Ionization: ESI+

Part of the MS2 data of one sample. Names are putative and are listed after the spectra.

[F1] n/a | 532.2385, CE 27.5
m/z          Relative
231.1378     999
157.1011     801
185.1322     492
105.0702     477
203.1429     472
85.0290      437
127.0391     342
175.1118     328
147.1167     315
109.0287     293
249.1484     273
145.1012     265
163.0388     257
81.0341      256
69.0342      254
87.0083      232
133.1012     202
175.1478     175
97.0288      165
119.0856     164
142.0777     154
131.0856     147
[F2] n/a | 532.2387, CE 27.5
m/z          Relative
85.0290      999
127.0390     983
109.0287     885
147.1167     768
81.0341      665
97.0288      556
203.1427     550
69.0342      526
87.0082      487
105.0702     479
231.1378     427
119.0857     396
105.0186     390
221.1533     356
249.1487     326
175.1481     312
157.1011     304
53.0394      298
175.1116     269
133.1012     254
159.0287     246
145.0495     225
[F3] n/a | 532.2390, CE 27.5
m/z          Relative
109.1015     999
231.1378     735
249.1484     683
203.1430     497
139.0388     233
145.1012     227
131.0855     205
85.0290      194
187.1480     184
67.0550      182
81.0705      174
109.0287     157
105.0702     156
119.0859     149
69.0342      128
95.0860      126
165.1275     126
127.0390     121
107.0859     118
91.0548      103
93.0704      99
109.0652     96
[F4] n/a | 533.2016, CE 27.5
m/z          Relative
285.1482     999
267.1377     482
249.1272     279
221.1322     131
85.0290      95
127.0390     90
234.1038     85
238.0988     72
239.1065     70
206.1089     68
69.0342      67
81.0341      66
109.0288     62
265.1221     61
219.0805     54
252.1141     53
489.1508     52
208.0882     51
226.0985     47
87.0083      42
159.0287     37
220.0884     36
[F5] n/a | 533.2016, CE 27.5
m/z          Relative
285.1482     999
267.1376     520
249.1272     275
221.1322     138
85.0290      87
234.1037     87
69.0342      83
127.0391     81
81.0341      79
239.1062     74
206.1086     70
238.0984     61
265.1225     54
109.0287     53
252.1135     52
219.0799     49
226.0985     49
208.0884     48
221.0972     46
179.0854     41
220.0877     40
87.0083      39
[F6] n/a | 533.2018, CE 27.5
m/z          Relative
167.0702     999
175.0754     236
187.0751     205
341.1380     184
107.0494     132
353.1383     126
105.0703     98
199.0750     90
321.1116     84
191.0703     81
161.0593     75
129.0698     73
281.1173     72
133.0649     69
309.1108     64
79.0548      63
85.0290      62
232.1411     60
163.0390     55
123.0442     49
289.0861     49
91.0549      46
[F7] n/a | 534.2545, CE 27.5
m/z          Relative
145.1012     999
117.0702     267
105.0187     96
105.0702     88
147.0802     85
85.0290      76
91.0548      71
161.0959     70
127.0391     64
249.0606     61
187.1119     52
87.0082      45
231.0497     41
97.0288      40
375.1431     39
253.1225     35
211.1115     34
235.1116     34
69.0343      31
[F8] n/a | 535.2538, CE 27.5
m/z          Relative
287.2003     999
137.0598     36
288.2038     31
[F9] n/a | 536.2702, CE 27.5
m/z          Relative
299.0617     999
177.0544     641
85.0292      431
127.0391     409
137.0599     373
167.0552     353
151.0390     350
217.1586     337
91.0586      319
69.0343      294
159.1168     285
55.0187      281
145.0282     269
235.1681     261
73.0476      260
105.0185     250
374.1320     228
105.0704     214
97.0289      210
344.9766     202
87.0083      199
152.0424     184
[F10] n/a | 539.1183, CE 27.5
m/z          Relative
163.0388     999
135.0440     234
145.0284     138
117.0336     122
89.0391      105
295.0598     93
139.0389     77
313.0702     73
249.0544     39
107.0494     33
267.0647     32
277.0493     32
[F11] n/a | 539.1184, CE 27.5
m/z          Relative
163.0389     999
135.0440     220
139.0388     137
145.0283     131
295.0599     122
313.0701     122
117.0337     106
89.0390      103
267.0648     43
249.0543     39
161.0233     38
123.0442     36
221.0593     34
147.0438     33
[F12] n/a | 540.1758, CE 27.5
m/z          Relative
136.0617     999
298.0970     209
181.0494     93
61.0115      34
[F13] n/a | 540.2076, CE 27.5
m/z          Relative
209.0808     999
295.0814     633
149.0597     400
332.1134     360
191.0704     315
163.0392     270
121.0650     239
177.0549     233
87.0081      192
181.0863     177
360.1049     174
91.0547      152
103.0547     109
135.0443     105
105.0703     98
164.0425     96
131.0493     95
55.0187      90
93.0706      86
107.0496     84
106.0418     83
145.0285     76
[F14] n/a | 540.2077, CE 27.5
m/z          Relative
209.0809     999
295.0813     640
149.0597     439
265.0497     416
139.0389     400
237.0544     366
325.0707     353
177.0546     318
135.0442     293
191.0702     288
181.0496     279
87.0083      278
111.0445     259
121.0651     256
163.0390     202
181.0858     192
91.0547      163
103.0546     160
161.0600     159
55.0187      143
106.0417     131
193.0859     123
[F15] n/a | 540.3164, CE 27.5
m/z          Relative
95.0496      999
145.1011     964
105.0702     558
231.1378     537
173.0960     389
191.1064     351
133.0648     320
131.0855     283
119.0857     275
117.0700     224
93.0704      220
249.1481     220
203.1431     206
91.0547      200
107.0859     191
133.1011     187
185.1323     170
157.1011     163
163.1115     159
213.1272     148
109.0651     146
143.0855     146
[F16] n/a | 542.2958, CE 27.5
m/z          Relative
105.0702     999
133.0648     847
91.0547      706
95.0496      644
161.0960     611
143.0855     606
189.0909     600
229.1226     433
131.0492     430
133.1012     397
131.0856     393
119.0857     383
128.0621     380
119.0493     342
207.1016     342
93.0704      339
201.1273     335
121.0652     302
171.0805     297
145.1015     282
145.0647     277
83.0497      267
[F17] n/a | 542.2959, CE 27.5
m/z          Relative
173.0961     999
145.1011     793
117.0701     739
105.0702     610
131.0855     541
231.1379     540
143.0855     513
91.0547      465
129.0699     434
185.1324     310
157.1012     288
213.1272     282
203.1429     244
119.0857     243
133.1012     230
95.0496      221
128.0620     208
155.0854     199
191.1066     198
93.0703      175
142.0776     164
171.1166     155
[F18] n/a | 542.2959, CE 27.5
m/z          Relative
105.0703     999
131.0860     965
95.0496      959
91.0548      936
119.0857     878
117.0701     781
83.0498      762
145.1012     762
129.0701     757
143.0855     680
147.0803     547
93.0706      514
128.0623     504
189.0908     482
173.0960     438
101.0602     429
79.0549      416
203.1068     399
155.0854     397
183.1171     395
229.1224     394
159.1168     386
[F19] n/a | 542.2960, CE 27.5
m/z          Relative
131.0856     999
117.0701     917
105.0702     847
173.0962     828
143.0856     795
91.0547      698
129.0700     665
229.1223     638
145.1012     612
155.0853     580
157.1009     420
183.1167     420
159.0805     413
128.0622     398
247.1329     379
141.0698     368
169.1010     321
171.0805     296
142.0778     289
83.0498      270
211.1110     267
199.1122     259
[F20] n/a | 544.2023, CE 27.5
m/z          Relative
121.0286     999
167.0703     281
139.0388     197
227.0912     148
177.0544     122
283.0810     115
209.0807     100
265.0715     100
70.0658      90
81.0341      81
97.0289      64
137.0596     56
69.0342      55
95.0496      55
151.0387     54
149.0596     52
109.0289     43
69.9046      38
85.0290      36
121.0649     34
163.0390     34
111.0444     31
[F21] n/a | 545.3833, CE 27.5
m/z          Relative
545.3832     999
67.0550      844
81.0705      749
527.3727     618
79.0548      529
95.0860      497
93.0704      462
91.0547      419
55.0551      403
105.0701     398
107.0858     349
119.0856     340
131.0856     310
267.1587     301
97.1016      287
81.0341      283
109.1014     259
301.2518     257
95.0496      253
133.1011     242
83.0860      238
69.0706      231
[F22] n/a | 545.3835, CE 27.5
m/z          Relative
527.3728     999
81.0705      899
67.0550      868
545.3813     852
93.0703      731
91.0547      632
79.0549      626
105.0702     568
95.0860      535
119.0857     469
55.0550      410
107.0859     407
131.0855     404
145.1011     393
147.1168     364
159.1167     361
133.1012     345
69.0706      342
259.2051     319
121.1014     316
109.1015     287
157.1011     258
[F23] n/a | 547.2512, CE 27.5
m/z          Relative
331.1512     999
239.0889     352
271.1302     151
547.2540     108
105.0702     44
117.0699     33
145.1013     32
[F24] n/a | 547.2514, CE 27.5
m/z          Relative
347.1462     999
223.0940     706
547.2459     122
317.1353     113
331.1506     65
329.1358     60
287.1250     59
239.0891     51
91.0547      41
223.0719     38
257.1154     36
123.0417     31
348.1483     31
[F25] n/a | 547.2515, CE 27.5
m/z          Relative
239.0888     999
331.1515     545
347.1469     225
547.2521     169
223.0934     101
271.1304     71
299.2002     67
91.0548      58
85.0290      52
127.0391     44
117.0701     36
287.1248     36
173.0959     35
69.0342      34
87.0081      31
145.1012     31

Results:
F1 (532.2385): C24H38NO12+; most likely C24H34O12 as [M+NH4]+. No structure assigned. Estimated probability 0.98.
Peak formulas, by exact mass: 69.0342 C4H5O+; 81.0341 C5H5O+; 85.0290 C4H5O2+; 87.0083 C3H3O3+; 97.0288 C5H5O2+; 105.0702 C8H9+; 109.0287 C6H5O2+; 119.0856 C9H11+; 127.0391 C6H7O3+; 131.0856 C10H11+; 133.1012 C10H13+; 142.0777 C11H10+•; 145.1012 C11H13+; 147.1167 C11H15+; 157.1011 C12H13+; 163.0388 C9H7O3+; 175.1118 C12H15O+; 175.1478 C13H19+; 185.1322 C14H17+; 203.1429 C14H19O+; 231.1378 C15H19O2+; 249.1484 C15H21O3+
F2 (532.2387): C24H38NO12+; most likely C24H34O12 as [M+NH4]+. No structure assigned. Estimated probability 0.99.
Peak formulas, by exact mass: 53.0394 C4H5+; 69.0342 C4H5O+; 81.0341 C5H5O+; 85.0290 C4H5O2+; 87.0082 C3H3O3+; 97.0288 C5H5O2+; 105.0186 C3H5O4+; 105.0702 C8H9+; 109.0287 C6H5O2+; 119.0857 C9H11+; 127.0390 C6H7O3+; 133.1012 C10H13+; 145.0495 C6H9O4+; 147.1167 C11H15+; 157.1011 C12H13+; 159.0287 C6H7O5+; 175.1116 C12H15O+; 175.1481 C13H19+; 203.1427 C14H19O+; 221.1533 C14H21O2+; 231.1378 C15H19O2+; 249.1487 C15H21O3+
F3 (532.2390): C24H38NO12+; most likely C24H34O12 as [M+NH4]+. No structure assigned. Estimated probability 0.96.
Peak formulas, by exact mass: 67.0550 C5H7+; 69.0342 C4H5O+; 81.0705 C6H9+; 85.0290 C4H5O2+; 91.0548 C7H7+; 93.0704 C7H9+; 95.0860 C7H11+; 105.0702 C8H9+; 107.0859 C8H11+; 109.0287 C6H5O2+; 109.0652 C7H9O+; 109.1015 C8H13+; 119.0859 C9H11+; 127.0390 C6H7O3+; 131.0855 C10H11+; 139.0388 C7H7O3+; 145.1012 C11H13+; 165.1275 C11H17O+; 187.1480 C14H19+; 203.1430 C14H19O+; 231.1378 C15H19O2+; 249.1484 C15H21O3+
F4 (533.2016): Ion formula C27H33O11+; adduct and structure open. Estimated probability 0.97.
Peak formulas, by exact mass: 69.0342 C4H5O+; 81.0341 C5H5O+; 85.0290 C4H5O2+; 87.0083 C3H3O3+; 109.0288 C6H5O2+; 127.0390 C6H7O3+; 219.0805 C16H11O+; 221.1322 C17H17+; 239.1065 C16H15O2+; 249.1272 C18H17O+; 265.1221 C18H17O2+; 267.1377 C18H19O2+; 285.1482 C18H21O3+
F5 (533.2016): Ion formula C27H33O11+; adduct and structure open.
Peak formulas, by exact mass: 69.0342 C4H5O+; 81.0341 C5H5O+; 85.0290 C4H5O2+; 109.0287 C6H5O2+; 127.0391 C6H7O3+; 179.0854 C14H11+; 219.0799 C16H11O+; 221.0972 C16H13O+; 221.1322 C17H17+; 239.1062 C16H15O2+; 249.1272 C18H17O+; 265.1225 C18H17O2+; 267.1376 C18H19O2+; 285.1482 C18H21O3+
F6 (533.2018): Ion formula C27H33O11+; adduct and structure open.
Peak formulas, by exact mass: 79.0548 C6H7+; 85.0290 C4H5O2+; 91.0549 C7H7+; 105.0703 C8H9+; 107.0494 C7H7O+; 123.0442 C7H7O2+; 129.0698 C10H9+; 133.0649 C9H9O+; 161.0593 C10H9O2+; 163.0390 C9H7O3+; 167.0702 C9H11O3+; 175.0754 C11H11O2+; 187.0751 C12H11O2+; 191.0703 C11H11O3+; 199.0750 C13H11O2+; 281.1173 C18H17O3+; 289.0861 C19H13O3+; 321.1116 C20H17O4+; 341.1380 C20H21O5+; 353.1383 C21H21O5+
F7 (534.2545): Formula only (level 4): C24H36O12, [M+NH4]+.
Peak formulas, by exact mass: 85.0290 C4H5O2+; 87.0082 C3H3O3+; 91.0548 C7H7+; 97.0288 C5H5O2+; 105.0187 C3H5O4+; 105.0702 C8H9+; 117.0702 C9H9+; 127.0391 C6H7O3+; 145.1012 C11H13+; 147.0802 C10H11O+; 161.0959 C11H13O+; 187.1119 C13H15O+; 231.0497 C9H11O7+; 249.0606 C9H13O8+
F8 (535.2538): Unknown.
F9 (536.2702): C24H42NO12+; most likely C24H38O12 as [M+NH4]+. No structure assigned.
Peak formulas, by exact mass: 55.0187 C3H3O+; 69.0343 C4H5O+; 85.0292 C4H5O2+; 87.0083 C3H3O3+; 97.0289 C5H5O2+; 105.0185 C3H5O4+; 105.0704 C8H9+; 127.0391 C6H7O3+; 137.0599 C8H9O2+; 145.0282 C9H5O2+; 151.0390 C8H7O3+; 159.1168 C12H15+; 167.0552 C5H11O6+; 177.0544 C10H9O3+; 217.1586 C15H21O+; 299.0617 C9H15O11+
F10 (539.1183): C27H23O12+; most likely C27H22O12 as [M+H]+. No structure assigned. Estimated probability 0.98.
Peak formulas, by exact mass: 89.0391 C7H5+; 117.0336 C8H5O+; 135.0440 C8H7O2+; 139.0389 C7H7O3+; 145.0284 C9H5O2+; 163.0388 C9H7O3+; 295.0598 C17H11O5+; 313.0702 C17H13O6+
Structure candidates for C27H22O12 [M+H]+, most likely first: Clinopodic acid C, O=C(C=Cc1ccc2c(c1)OC(C(=O)O)C(c1ccc(O)c(O)c1)O2)OC(Cc1ccc(O)c(O)c1)C(=O)O (10%); other (90%)
F11 (539.1184): C27H23O12+; most likely C27H22O12 as [M+H]+. No structure assigned.
Peak formulas, by exact mass: 89.0390 C7H5+; 117.0337 C8H5O+; 135.0440 C8H7O2+; 139.0388 C7H7O3+; 145.0283 C9H5O2+; 163.0389 C9H7O3+; 267.0648 C16H11O4+; 295.0599 C17H11O5+; 313.0701 C17H13O6+
Structure candidates for C27H22O12 [M+H]+, most likely first: Clinopodic acid C, O=C(C=Cc1ccc2c(c1)OC(C(=O)O)C(c1ccc(O)c(O)c1)O2)OC(Cc1ccc(O)c(O)c1)C(=O)O (10%); other (90%)
F12 (540.1758): No confident match or formula.
F13 (540.2076): Ion formula C25H34NO12+; adduct and structure open.
Peak formulas, by exact mass: 55.0187 C3H3O+; 87.0081 C3H3O3+; 91.0547 C7H7+; 93.0706 C7H9+; 103.0547 C8H7+; 105.0703 C8H9+; 107.0496 C7H7O+; 121.0650 C8H9O+; 131.0493 C9H7O+; 135.0443 C8H7O2+; 145.0285 C9H5O2+; 149.0597 C9H9O2+; 163.0392 C9H7O3+; 177.0549 C10H9O3+; 181.0863 C10H13O3+; 191.0704 C11H11O3+; 209.0808 C11H13O4+; 295.0814 C14H15O7+; 332.1134 C17H18NO6+; 360.1049 C15H20O10+•
F14 (540.2077): C25H34NO12+; most likely C25H30O12 as [M+NH4]+. No structure assigned.
Peak formulas, by exact mass: 55.0187 C3H3O+; 87.0083 C3H3O3+; 91.0547 C7H7+; 103.0546 C8H7+; 106.0417 C7H6O+•; 111.0445 C6H7O2+; 121.0651 C8H9O+; 135.0442 C8H7O2+; 139.0389 C7H7O3+; 149.0597 C9H9O2+; 161.0600 C10H9O2+; 163.0390 C9H7O3+; 177.0546 C10H9O3+; 181.0496 C9H9O4+; 181.0858 C10H13O3+; 191.0702 C11H11O3+; 193.0859 C11H13O3+; 209.0809 C11H13O4+; 237.0544 C15H9O3+; 265.0497 C16H9O4+; 295.0813 C14H15O7+
F15 (540.3164): C28H46NO9+; most likely C28H42O9 as [M+NH4]+. No structure assigned.
Peak formulas, by exact mass: 91.0547 C7H7+; 93.0704 C7H9+; 95.0496 C6H7O+; 105.0702 C8H9+; 107.0859 C8H11+; 109.0651 C7H9O+; 117.0700 C9H9+; 119.0857 C9H11+; 131.0855 C10H11+; 133.0648 C9H9O+; 133.1011 C10H13+; 143.0855 C11H11+; 145.1011 C11H13+; 157.1011 C12H13+; 163.1115 C11H15O+; 173.0960 C12H13O+; 185.1323 C14H17+; 191.1064 C12H15O2+; 203.1431 C14H19O+; 213.1272 C15H17O+; 231.1378 C15H19O2+; 249.1481 C15H21O3+
F16 (542.2958): C27H44NO10+; most likely C27H40O10 as [M+NH4]+. No structure assigned. Estimated probability 0.97.
Peak formulas, by exact mass: 83.0497 C5H7O+; 91.0547 C7H7+; 93.0704 C7H9+; 95.0496 C6H7O+; 105.0702 C8H9+; 119.0493 C8H7O+; 119.0857 C9H11+; 121.0652 C8H9O+; 128.0621 C10H8+•; 131.0492 C9H7O+; 131.0856 C10H11+; 133.0648 C9H9O+; 133.1012 C10H13+; 143.0855 C11H11+; 145.0647 C10H9O+; 145.1015 C11H13+; 161.0960 C11H13O+; 171.0805 C12H11O+; 189.0909 C12H13O2+; 201.1273 C14H17O+; 207.1016 C12H15O3+; 229.1226 C15H17O2+
F17 (542.2959): C27H44NO10+; most likely C27H40O10 as [M+NH4]+. No structure assigned. Estimated probability 0.99.
Peak formulas, by exact mass: 91.0547 C7H7+; 93.0703 C7H9+; 95.0496 C6H7O+; 105.0702 C8H9+; 117.0701 C9H9+; 119.0857 C9H11+; 128.0620 C10H8+•; 129.0699 C10H9+; 131.0855 C10H11+; 133.1012 C10H13+; 142.0776 C11H10+•; 143.0855 C11H11+; 145.1011 C11H13+; 155.0854 C12H11+; 157.1012 C12H13+; 171.1166 C13H15+; 173.0961 C12H13O+; 185.1324 C14H17+; 191.1066 C12H15O2+; 203.1429 C14H19O+; 213.1272 C15H17O+; 231.1379 C15H19O2+
F18 (542.2959): C27H44NO10+; most likely C27H40O10 as [M+NH4]+. No structure assigned.
Peak formulas, by exact mass: 79.0549 C6H7+; 83.0498 C5H7O+; 91.0548 C7H7+; 93.0706 C7H9+; 95.0496 C6H7O+; 101.0602 C5H9O2+; 105.0703 C8H9+; 117.0701 C9H9+; 119.0857 C9H11+; 128.0623 C10H8+•; 129.0701 C10H9+; 131.0860 C10H11+; 143.0855 C11H11+; 145.1012 C11H13+; 147.0803 C10H11O+; 155.0854 C12H11+; 159.1168 C12H15+; 173.0960 C12H13O+; 183.1171 C14H15+; 189.0908 C12H13O2+; 203.1068 C13H15O2+; 229.1224 C15H17O2+
F19 (542.2960): Ion formula probably C27H44NO10+.
Peak formulas, by exact mass: 83.0498 C5H7O+; 91.0547 C7H7+; 105.0702 C8H9+; 117.0701 C9H9+; 128.0622 C10H8+•; 129.0700 C10H9+; 131.0856 C10H11+; 141.0698 C11H9+; 142.0778 C11H10+•; 143.0856 C11H11+; 145.1012 C11H13+; 155.0853 C12H11+; 157.1009 C12H13+; 159.0805 C11H11O+; 169.1010 C13H13+; 171.0805 C12H11O+; 173.0962 C12H13O+; 183.1167 C14H15+; 199.1122 C14H15O+; 211.1110 C15H15O+; 229.1223 C15H17O2+; 247.1329 C15H19O3+
F20 (544.2023): C24H34NO13+; most likely C24H30O13 as [M+NH4]+. No structure assigned. Estimated probability 0.97.
Peak formulas, by exact mass: 69.0342 C4H5O+; 81.0341 C5H5O+; 95.0496 C6H7O+; 97.0289 C5H5O2+; 109.0289 C6H5O2+; 121.0286 C7H5O2+; 137.0596 C8H9O2+; 139.0388 C7H7O3+; 149.0596 C9H9O2+; 151.0387 C8H7O3+; 167.0703 C9H11O3+; 177.0544 C10H9O3+; 209.0807 C11H13O4+; 227.0912 C11H15O5+; 265.0715 C13H13O6+; 283.0810 C13H15O7+
F21 (545.3833): Ion formula C33H53O6+; adduct and structure open.
Peak formulas, by exact mass: 55.0551 C4H7+; 67.0550 C5H7+; 69.0706 C5H9+; 79.0548 C6H7+; 81.0341 C5H5O+; 81.0705 C6H9+; 83.0860 C6H11+; 91.0547 C7H7+; 93.0704 C7H9+; 95.0496 C6H7O+; 95.0860 C7H11+; 97.1016 C7H13+; 105.0701 C8H9+; 107.0858 C8H11+; 109.1014 C8H13+; 119.0856 C9H11+; 131.0856 C10H11+; 133.1011 C10H13+; 267.1587 C15H23O4+; 527.3727 C33H51O5+ (H2O lost); 545.3832 C33H53O6+ (precursor)
F22 (545.3835): Ion formula C33H53O6+; adduct and structure open. Estimated probability 0.94.
Peak formulas, by exact mass: 55.0550 C4H7+; 67.0550 C5H7+; 69.0706 C5H9+; 79.0549 C6H7+; 81.0705 C6H9+; 91.0547 C7H7+; 93.0703 C7H9+; 95.0860 C7H11+; 105.0702 C8H9+; 107.0859 C8H11+; 109.1015 C8H13+; 119.0857 C9H11+; 121.1014 C9H13+; 131.0855 C10H11+; 133.1012 C10H13+; 145.1011 C11H13+; 147.1168 C11H15+; 157.1011 C12H13+; 159.1167 C12H15+; 259.2051 C18H27O+; 527.3728 C33H51O5+ (H2O lost); 545.3813 C33H53O6+ (precursor)
F23 (547.2512): C27H40NaO10+; most likely C27H40O10 as [M+Na]+. No structure assigned. Likely class: Prenol lipids.
Peak formulas, by exact mass: 105.0702 C8H9+; 239.0889 C10H16NaO5+; 271.1302 C15H20NaO3+; 331.1512 C17H24NaO5+; 547.2540 C27H40NaO10+ (precursor)
F24 (547.2514): C27H40NaO10+; most likely C27H40O10 as [M+Na]+. No structure assigned.
Peak formulas, by exact mass: 91.0547 C7H7+; 223.0940 C10H16NaO4+; 239.0891 C10H16NaO5+; 287.1250 C15H20NaO4+; 317.1353 C16H22NaO5+; 329.1358 C17H22NaO5+; 347.1462 C17H24NaO6+; 547.2459 C27H40NaO10+ (precursor)
F25 (547.2515): C27H40NaO10+; most likely C27H40O10 as [M+Na]+. No structure assigned. Likely class: Prenol lipids.
Peak formulas, by exact mass: 85.0290 C4H5O2+; 91.0548 C7H7+; 127.0391 C6H7O3+; 223.0934 C10H16NaO4+; 239.0888 C10H16NaO5+; 271.1304 C15H20NaO3+; 299.2002 C20H27O2+; 331.1515 C17H24NaO5+; 347.1469 C17H24NaO6+; 547.2521 C27H40NaO10+ (precursor)
